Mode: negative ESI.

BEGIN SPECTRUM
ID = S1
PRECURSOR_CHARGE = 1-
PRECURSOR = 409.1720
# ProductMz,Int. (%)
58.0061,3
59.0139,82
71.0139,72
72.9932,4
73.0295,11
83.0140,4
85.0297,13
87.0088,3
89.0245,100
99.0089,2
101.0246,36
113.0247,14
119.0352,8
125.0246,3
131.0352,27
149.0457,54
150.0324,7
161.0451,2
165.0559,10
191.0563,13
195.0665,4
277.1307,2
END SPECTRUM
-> Ion formula C17H29O11-; adduct and structure open. Collision energy 27.5.
Fragment ions: 59.0139 C2H3O2-; 71.0139 C3H3O2-; 73.0295 C3H5O2-; 85.0297 C4H5O2-; 89.0245 C3H5O3-; 101.0246 C4H5O3-; 113.0247 C5H5O3-; 119.0352 C4H7O4-; 131.0352 C5H7O4-; 149.0457 C5H9O5-; 165.0559 C9H9O3-; 191.0563 C7H11O6-

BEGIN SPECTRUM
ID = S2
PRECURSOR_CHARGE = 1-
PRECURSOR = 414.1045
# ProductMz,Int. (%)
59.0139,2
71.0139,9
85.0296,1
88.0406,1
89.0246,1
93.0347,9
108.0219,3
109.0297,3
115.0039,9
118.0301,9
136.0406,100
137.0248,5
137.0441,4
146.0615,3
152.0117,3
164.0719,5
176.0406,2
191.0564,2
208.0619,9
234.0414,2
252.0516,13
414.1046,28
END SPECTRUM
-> C17H20NO11-; most likely C17H21NO11 as [M-H]-. No structure assigned. Collision energy 27.5.
Fragment ions: 71.0139 C3H3O2-; 93.0347 C6H5O-; 115.0039 C4H3O4-; 118.0301 C7H4NO-; 136.0406 C7H6NO2-; 137.0248 C7H5O3-; 164.0719 C9H10NO2-; 208.0619 C10H10NO4-; 252.0516 C11H10NO6- loss of C6H10O5; 414.1046 C17H20NO11- precursor
Possible structures for C17H21NO11 [M-H]- (probability): O=C(O)CC(NC(=O)c1ccccc1OC1OC(CO)C(O)C(O)C1O)C(=O)O (in silico), p=0.22; none of these, p=0.78

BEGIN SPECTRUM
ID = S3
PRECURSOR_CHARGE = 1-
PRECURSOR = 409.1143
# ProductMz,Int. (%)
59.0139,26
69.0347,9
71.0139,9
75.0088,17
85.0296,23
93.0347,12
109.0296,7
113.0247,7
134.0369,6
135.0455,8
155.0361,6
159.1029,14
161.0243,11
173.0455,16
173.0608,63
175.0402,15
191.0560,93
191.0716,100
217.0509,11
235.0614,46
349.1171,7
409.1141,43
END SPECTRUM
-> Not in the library, but it fragments like Chlorogenic Acid (O=C(C=Cc1ccc(O)c(O)c1)OC1CC(O)(C(=O)O)CC(O)C1O) offset by +56.0262 = +C3H4O. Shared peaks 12, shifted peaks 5. So [M-H]- of C19H22O10. The link is tentative. Collision energy 27.5.
Fragment ions: 59.0139 C2H3O2-; 69.0347 C4H5O-; 71.0139 C3H3O2-; 85.0296 C4H5O2-; 93.0347 C6H5O-; 109.0296 C6H5O2-; 135.0455 C8H7O2-; 155.0361 C7H7O4-; 161.0243 C9H5O3-; 173.0455 C7H9O5-; 173.0608 C11H9O2-; 191.0560 C7H11O6-; 191.0716 C11H11O3-; 217.0509 C12H9O4- loss of C7H12O6; 235.0614 C12H11O5- loss of C7H10O5; 409.1141 C19H21O10- precursor

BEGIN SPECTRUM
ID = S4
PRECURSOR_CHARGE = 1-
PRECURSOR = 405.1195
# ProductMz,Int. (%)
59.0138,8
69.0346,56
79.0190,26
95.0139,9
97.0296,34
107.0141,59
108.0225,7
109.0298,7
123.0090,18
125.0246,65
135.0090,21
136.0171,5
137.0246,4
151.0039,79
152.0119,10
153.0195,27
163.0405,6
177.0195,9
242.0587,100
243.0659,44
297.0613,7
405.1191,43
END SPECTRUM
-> C20H22O9, [M-H]-: trichocarpin or an isomer (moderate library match). O=C(OCc1ccccc1)c1cc(O)ccc1OC1OC(CO)C(O)C(O)C1O. Collision energy 27.5.
Fragment ions: 79.0190 C5H3O-; 153.0195 C7H5O4-; 163.0405 C9H7O3-; 177.0195 C9H5O4-; 242.0587 C14H10O4-•; 243.0659 C14H11O4- loss of C6H10O5; 297.0613 C13H13O8- loss of C7H8O; 405.1191 C20H21O9- precursor

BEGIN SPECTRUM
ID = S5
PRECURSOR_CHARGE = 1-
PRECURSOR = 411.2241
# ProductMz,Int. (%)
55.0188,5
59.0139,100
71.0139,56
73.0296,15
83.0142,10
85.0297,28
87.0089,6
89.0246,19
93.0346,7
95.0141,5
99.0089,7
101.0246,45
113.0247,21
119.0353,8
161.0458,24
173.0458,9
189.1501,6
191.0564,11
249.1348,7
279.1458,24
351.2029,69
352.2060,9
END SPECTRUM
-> Ion formula C18H35O10-; adduct and structure open. Collision energy 27.5.
Fragment ions: 55.0188 C3H3O-; 59.0139 C2H3O2-; 71.0139 C3H3O2-; 73.0296 C3H5O2-; 83.0142 C4H3O2-; 85.0297 C4H5O2-; 87.0089 C3H3O3-; 89.0246 C3H5O3-; 93.0346 C6H5O-; 95.0141 C5H3O2-; 99.0089 C4H3O3-; 101.0246 C4H5O3-; 113.0247 C5H5O3-; 119.0353 C4H7O4-; 161.0458 C6H9O5-; 173.0458 C7H9O5-; 189.1501 C10H21O3-; 191.0564 C7H11O6-; 249.1348 C11H21O6- loss of C7H14O4; 279.1458 C12H23O7- loss of C6H12O3; 351.2029 C16H31O8- loss of C2H4O2

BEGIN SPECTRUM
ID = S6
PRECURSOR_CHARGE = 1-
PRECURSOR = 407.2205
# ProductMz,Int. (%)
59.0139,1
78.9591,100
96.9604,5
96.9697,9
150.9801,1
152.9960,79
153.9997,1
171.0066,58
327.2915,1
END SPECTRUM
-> [M-H]- of LPA 16:1, C19H37O7P. Collision energy 27.5.
Fragment ions: 78.9591 O3P-; 96.9697 H2O4P-; 152.9960 C3H6O5P-; 171.0066 C3H8O6P-

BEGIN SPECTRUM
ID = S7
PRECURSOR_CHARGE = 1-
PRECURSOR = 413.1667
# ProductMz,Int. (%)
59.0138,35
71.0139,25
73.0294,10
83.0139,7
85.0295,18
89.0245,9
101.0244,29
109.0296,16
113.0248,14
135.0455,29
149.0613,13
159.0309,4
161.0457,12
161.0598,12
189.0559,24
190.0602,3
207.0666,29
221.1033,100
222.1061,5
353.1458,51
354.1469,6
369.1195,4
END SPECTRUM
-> Ion formula C16H29O12-; adduct and structure open. Class: Organooxygen compounds. Collision energy 27.5.
Fragment ions: 59.0138 C2H3O2-; 71.0139 C3H3O2-; 73.0294 C3H5O2-; 83.0139 C4H3O2-; 85.0295 C4H5O2-; 89.0245 C3H5O3-; 101.0244 C4H5O3-; 109.0296 C6H5O2-; 113.0248 C5H5O3-; 135.0455 C8H7O2-; 149.0613 C9H9O2-; 159.0309 C6H7O5-; 161.0457 C6H9O5-; 189.0559 C11H9O3-; 207.0666 C11H11O4-; 221.1033 C9H17O6- loss of C7H12O6; 353.1458 C14H25O10- loss of C2H4O2

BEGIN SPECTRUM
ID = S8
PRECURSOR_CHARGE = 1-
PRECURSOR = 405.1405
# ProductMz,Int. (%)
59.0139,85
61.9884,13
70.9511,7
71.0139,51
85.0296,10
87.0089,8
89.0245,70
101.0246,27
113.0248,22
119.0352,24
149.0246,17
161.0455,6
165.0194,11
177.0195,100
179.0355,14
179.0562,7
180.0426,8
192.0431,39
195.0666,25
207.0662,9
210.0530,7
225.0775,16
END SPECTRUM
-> Ion formula C17H25O11-; adduct and structure open. Collision energy 27.5.
Fragment ions: 59.0139 C2H3O2-; 71.0139 C3H3O2-; 85.0296 C4H5O2-; 87.0089 C3H3O3-; 89.0245 C3H5O3-; 101.0246 C4H5O3-; 113.0248 C5H5O3-; 119.0352 C4H7O4-; 149.0246 C8H5O3-; 161.0455 C6H9O5-; 165.0194 C8H5O4-; 177.0195 C9H5O4-; 179.0355 C9H7O4-; 179.0562 C6H11O6-; 192.0431 C10H8O4-•; 195.0666 C10H11O4-; 207.0662 C11H11O4- loss of C6H14O7; 225.0775 C11H13O5- loss of C6H12O6

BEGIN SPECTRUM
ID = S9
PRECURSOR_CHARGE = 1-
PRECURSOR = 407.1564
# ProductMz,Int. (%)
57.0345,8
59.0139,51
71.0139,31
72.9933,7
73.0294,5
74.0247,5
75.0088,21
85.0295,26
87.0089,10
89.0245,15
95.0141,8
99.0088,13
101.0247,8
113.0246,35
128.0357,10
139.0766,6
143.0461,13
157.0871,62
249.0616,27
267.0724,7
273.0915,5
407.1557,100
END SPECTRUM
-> Ion formula C17H27O11-; adduct and structure open. Collision energy 27.5.
Fragment ions: 57.0345 C3H5O-; 59.0139 C2H3O2-; 71.0139 C3H3O2-; 72.9933 C2HO3-; 73.0294 C3H5O2-; 75.0088 C2H3O3-; 85.0295 C4H5O2-; 87.0089 C3H3O3-; 89.0245 C3H5O3-; 95.0141 C5H3O2-; 99.0088 C4H3O3-; 101.0247 C4H5O3-; 113.0246 C5H5O3-; 139.0766 C8H11O2-; 157.0871 C8H13O3-; 249.0616 C9H13O8- loss of C8H14O3; 267.0724 C9H15O9- loss of C8H12O2; 407.1557 C17H27O11- precursor

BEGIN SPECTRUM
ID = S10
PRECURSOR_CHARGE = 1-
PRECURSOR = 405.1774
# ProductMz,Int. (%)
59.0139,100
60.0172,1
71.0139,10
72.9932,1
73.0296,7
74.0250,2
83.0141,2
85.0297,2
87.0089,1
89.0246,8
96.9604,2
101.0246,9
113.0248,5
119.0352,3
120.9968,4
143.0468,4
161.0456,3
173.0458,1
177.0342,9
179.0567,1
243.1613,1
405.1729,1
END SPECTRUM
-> C18H29O10-; most likely C18H30O10 as [M-H]-. No structure assigned. Collision energy 27.5.
Fragment ions: 59.0139 C2H3O2-; 71.0139 C3H3O2-; 73.0296 C3H5O2-; 89.0246 C3H5O3-; 101.0246 C4H5O3-; 113.0248 C5H5O3-; 405.1729 C18H29O10- precursor

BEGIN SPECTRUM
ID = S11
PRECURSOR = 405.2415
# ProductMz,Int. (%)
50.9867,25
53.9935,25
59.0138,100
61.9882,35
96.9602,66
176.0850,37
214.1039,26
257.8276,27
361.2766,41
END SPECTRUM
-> Unknown. Collision energy 27.5.

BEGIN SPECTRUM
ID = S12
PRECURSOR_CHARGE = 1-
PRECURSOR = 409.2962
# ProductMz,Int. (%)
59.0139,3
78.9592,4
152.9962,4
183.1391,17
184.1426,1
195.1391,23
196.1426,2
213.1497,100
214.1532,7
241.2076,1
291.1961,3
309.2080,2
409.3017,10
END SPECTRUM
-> Ion formula C24H41O5-; adduct and structure open. Collision energy 27.5.
Fragment ions: 183.1391 C11H19O2-; 195.1391 C12H19O2-; 213.1497 C12H21O3- loss of C12H20O2

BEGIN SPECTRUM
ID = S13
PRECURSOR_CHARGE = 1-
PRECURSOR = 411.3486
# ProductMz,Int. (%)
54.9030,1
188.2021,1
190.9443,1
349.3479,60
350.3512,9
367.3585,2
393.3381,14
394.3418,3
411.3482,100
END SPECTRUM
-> C25H47O4-; most likely C25H48O4 as [M-H]-. No structure assigned. Collision energy 27.5.
Fragment ions: 349.3479 C24H45O- loss of CH2O3; 393.3381 C25H45O3- loss of H2O; 411.3482 C25H47O4- precursor

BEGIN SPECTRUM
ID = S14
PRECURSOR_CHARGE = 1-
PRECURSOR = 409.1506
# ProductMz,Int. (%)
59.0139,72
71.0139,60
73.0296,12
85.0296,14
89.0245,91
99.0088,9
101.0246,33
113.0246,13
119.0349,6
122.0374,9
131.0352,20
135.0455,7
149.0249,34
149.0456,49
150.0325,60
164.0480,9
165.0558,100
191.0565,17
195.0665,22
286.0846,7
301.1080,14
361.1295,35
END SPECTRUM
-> C20H25O9-; most likely C20H26O9 as [M-H]-. No structure assigned. Collision energy 27.5.
Fragment ions: 59.0139 C2H3O2-; 71.0139 C3H3O2-; 73.0296 C3H5O2-; 85.0296 C4H5O2-; 89.0245 C3H5O3-; 99.0088 C4H3O3-; 101.0246 C4H5O3-; 113.0246 C5H5O3-; 119.0349 C4H7O4-; 131.0352 C5H7O4-; 135.0455 C8H7O2-; 149.0249 C8H5O3-; 149.0456 C5H9O5-; 150.0325 C8H6O3-•; 165.0558 C9H9O3-; 191.0565 C7H11O6-; 195.0665 C10H11O4-; 301.1080 C17H17O5- loss of C3H8O4; 361.1295 C19H21O7- loss of CH4O2
Possible structures for C20H26O9 [M-H]- (probability): COc1cc(C(O)C(CO)Oc2ccc(C(O)C(O)CO)cc2OC)ccc1O, p=0.49; none of these, p=0.51

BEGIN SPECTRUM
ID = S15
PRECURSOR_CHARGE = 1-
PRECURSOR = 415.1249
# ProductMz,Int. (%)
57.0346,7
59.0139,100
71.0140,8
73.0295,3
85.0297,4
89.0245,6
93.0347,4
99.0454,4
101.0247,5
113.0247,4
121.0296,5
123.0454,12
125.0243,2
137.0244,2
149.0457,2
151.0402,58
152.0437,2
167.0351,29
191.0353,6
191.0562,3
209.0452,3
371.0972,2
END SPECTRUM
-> Ion formula C18H23O11-; adduct and structure open. Collision energy 27.5.
Fragment ions: 57.0346 C3H5O-; 59.0139 C2H3O2-; 71.0140 C3H3O2-; 85.0297 C4H5O2-; 89.0245 C3H5O3-; 93.0347 C6H5O-; 99.0454 C5H7O2-; 101.0247 C4H5O3-; 121.0296 C7H5O2-; 123.0454 C7H7O2-; 151.0402 C8H7O3-; 167.0351 C8H7O4-; 191.0353 C10H7O4-

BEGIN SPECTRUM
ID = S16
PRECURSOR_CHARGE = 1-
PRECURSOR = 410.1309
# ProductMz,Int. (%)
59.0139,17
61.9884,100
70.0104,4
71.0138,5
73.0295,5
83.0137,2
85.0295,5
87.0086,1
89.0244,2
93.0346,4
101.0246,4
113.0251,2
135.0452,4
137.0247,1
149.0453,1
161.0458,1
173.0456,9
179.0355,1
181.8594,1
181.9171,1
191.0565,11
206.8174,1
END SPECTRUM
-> Precursor ion composition C15H24NO12-; no structure assigned. Collision energy 27.5.
Fragment ions: 59.0139 C2H3O2-; 71.0138 C3H3O2-; 73.0295 C3H5O2-; 85.0295 C4H5O2-; 101.0246 C4H5O3-; 135.0452 C8H7O2-; 173.0456 C7H9O5-; 191.0565 C7H11O6-

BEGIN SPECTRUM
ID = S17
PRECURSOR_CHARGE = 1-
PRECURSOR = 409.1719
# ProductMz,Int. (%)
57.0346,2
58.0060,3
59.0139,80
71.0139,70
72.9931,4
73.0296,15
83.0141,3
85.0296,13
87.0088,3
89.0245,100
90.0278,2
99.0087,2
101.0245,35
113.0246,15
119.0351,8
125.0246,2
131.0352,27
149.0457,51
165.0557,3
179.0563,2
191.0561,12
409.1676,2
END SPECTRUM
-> Ion formula C17H29O11-; adduct and structure open. Collision energy 27.5.
Fragment ions: 59.0139 C2H3O2-; 71.0139 C3H3O2-; 73.0296 C3H5O2-; 85.0296 C4H5O2-; 89.0245 C3H5O3-; 101.0245 C4H5O3-; 113.0246 C5H5O3-; 119.0351 C4H7O4-; 131.0352 C5H7O4-; 149.0457 C5H9O5-; 191.0561 C7H11O6-; 409.1676 C17H29O11- precursor

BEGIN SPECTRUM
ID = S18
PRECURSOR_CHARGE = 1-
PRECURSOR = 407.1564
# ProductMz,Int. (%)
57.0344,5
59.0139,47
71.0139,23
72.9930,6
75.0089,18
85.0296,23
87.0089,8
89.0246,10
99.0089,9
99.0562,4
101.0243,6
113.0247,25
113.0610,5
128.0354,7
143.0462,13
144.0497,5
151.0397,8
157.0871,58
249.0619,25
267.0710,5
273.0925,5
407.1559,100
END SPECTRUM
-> Ion formula C17H27O11-; adduct and structure open. Collision energy 27.5.
Fragment ions: 57.0344 C3H5O-; 59.0139 C2H3O2-; 71.0139 C3H3O2-; 72.9930 C2HO3-; 75.0089 C2H3O3-; 85.0296 C4H5O2-; 87.0089 C3H3O3-; 89.0246 C3H5O3-; 99.0089 C4H3O3-; 101.0243 C4H5O3-; 113.0247 C5H5O3-; 113.0610 C6H9O2-; 151.0397 C8H7O3-; 157.0871 C8H13O3-; 249.0619 C9H13O8- loss of C8H14O3; 407.1559 C17H27O11- precursor

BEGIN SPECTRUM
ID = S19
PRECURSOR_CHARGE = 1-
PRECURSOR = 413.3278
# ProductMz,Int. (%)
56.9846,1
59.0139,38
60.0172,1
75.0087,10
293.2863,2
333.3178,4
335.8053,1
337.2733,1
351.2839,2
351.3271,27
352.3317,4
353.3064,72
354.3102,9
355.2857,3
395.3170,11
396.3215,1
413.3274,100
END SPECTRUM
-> Ion formula C24H45O5-; adduct and structure open. Collision energy 27.5.
Fragment ions: 59.0139 C2H3O2-; 75.0087 C2H3O3-; 333.3178 C23H41O- loss of CH4O4; 351.3271 C23H43O2- loss of CH2O3; 353.3064 C22H41O3- loss of C2H4O2; 355.2857 C21H39O4- loss of C3H6O; 395.3170 C24H43O4- loss of H2O; 413.3274 C24H45O5- precursor

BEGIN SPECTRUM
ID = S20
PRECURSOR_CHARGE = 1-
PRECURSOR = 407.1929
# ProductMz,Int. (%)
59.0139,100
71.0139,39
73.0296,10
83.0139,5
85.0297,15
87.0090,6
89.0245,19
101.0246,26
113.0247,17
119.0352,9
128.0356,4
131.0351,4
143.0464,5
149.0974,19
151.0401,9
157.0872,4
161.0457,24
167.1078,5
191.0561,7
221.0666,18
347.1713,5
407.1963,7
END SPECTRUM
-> Ion formula C18H31O10-; adduct and structure open. Collision energy 27.5.
Fragment ions: 59.0139 C2H3O2-; 71.0139 C3H3O2-; 73.0296 C3H5O2-; 83.0139 C4H3O2-; 85.0297 C4H5O2-; 87.0090 C3H3O3-; 89.0245 C3H5O3-; 101.0246 C4H5O3-; 113.0247 C5H5O3-; 119.0352 C4H7O4-; 131.0351 C5H7O4-; 149.0974 C10H13O-; 151.0401 C8H7O3-; 157.0872 C8H13O3-; 161.0457 C6H9O5-; 167.1078 C10H15O2-; 191.0561 C7H11O6-; 221.0666 C8H13O7- loss of C10H18O3; 347.1713 C16H27O8- loss of C2H4O2; 407.1963 C18H31O10- precursor

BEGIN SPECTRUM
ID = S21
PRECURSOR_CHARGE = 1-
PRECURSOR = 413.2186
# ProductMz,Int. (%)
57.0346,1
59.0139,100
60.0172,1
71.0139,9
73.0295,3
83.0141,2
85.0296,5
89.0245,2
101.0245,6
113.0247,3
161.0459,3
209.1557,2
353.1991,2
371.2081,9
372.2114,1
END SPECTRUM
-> Ion formula C21H33O8-; adduct and structure open. Collision energy 27.5.
Fragment ions: 59.0139 C2H3O2-; 71.0139 C3H3O2-; 85.0296 C4H5O2-; 101.0245 C4H5O3-; 371.2081 C19H31O7- loss of C2H2O

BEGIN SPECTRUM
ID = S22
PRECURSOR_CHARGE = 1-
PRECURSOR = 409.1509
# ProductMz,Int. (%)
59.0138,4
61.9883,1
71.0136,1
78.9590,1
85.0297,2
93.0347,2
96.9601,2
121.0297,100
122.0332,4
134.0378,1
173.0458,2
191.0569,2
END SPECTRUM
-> Ion formula C20H25O9-; adduct and structure open. Collision energy 27.5.
Fragment ions: 121.0297 C7H5O2-

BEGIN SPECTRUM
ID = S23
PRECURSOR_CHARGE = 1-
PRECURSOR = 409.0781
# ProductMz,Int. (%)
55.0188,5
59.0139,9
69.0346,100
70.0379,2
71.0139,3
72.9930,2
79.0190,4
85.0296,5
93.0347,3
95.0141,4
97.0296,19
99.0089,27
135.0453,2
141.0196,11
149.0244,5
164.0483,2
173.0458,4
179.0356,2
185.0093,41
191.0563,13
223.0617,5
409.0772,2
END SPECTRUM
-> C18H17O11-; most likely C18H18O11 as [M-H]-. No structure assigned. Collision energy 27.5.
Fragment ions: 55.0188 C3H3O-; 59.0139 C2H3O2-; 69.0346 C4H5O-; 79.0190 C5H3O-; 85.0296 C4H5O2-; 97.0296 C5H5O2-; 99.0089 C4H3O3-; 141.0196 C6H5O4-; 149.0244 C8H5O3-; 185.0093 C7H5O6-; 191.0563 C7H11O6-; 223.0617 C11H11O5- loss of C7H6O6; 409.0772 C18H17O11- precursor

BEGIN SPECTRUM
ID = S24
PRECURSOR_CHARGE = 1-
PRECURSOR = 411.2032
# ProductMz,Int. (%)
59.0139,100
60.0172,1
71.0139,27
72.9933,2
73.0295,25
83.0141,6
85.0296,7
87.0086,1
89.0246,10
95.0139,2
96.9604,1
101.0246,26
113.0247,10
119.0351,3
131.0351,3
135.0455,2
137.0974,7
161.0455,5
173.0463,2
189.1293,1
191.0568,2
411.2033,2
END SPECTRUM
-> C21H31O8-; most likely C21H32O8 as [M-H]-. No structure assigned. Collision energy 27.5.
Fragment ions: 59.0139 C2H3O2-; 71.0139 C3H3O2-; 73.0295 C3H5O2-; 83.0141 C4H3O2-; 85.0296 C4H5O2-; 89.0246 C3H5O3-; 101.0246 C4H5O3-; 113.0247 C5H5O3-; 137.0974 C9H13O-; 161.0455 C6H9O5-; 411.2033 C21H31O8- precursor
Possible structures for C21H32O8 [M-H]- (probability): CC(=O)OCC1OC(OC(C)C=CC2C(C)=CC(=O)CC2(C)C)C(O)C(O)C1O, p=0.29; CC(=O)OC1C(OC(C)C=CC2C(C)=CC(=O)CC2(C)C)OC(CO)C(O)C1O (in silico), p=0.03; none of these, p=0.68

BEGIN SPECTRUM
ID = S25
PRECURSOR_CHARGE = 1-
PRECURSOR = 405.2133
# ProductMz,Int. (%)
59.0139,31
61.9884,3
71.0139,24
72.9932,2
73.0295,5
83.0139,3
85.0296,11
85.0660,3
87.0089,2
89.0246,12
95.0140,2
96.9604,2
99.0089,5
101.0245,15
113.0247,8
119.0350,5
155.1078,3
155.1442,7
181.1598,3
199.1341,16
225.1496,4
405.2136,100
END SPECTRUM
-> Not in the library, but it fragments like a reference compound (CC(CCC1C(C(=O)O)=CC(=O)CC1(C)C)OC1OC(CO)C(O)C(O)C1O) offset by +4.0313 = +H4. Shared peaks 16, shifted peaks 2. Formula C19H34O9, [M-H]-. The formula is firmer than the structure. Collision energy 27.5.
Fragment ions: 59.0139 C2H3O2-; 71.0139 C3H3O2-; 72.9932 C2HO3-; 73.0295 C3H5O2-; 83.0139 C4H3O2-; 85.0296 C4H5O2-; 87.0089 C3H3O3-; 89.0246 C3H5O3-; 95.0140 C5H3O2-; 99.0089 C4H3O3-; 101.0245 C4H5O3-; 113.0247 C5H5O3-; 119.0350 C4H7O4-; 181.1598 C12H21O-; 225.1496 C13H21O3- loss of C6H12O6; 405.2136 C19H33O9- precursor

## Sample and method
Study organism: Phyllostachys edulis
Mass spectrometer: Q Exactive
Project: Reference metabolome of Phyllostachys edulis, several tissues, redundant spectra removed
